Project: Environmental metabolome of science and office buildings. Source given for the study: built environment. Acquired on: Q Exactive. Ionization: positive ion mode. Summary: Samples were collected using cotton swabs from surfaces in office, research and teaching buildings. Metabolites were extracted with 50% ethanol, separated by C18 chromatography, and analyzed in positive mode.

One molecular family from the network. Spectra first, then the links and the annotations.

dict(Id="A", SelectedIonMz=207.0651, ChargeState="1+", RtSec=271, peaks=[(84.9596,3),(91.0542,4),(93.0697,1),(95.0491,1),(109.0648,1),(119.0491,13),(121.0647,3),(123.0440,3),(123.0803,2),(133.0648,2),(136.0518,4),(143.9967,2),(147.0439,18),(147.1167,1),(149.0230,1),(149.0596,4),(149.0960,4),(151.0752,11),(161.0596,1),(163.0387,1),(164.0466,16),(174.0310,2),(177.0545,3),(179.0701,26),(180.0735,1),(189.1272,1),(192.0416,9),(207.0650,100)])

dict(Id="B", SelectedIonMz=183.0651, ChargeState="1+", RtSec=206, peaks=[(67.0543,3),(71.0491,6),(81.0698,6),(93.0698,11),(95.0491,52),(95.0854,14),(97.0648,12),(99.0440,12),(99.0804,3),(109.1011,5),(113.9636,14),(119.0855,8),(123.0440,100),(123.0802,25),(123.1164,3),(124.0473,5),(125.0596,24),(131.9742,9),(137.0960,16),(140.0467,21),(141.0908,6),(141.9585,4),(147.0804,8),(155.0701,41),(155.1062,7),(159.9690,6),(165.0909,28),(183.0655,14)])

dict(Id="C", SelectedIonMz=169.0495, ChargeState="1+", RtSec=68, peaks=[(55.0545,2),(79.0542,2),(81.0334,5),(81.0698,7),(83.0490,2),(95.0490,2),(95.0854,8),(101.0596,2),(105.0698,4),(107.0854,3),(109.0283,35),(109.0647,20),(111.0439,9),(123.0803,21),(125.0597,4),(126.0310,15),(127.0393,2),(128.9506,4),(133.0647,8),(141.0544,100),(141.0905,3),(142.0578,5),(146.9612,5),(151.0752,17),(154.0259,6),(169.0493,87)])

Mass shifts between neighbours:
B vs C: delta m/z 14.0156, +CH2
A vs C: delta m/z 38.0156, +C3H2

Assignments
B: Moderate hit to Syringaldehyde, COc1cc(C=O)cc(OC)c1O; C9H10O4 as [M+H]+. The formula is firmer than the structure. (Benzenoids > Phenols)
C: The ion is C8H9O4+. Confidence 1.00.
A: Likely formula C11H10O4 ([M+H]+, ion C11H11O4+).
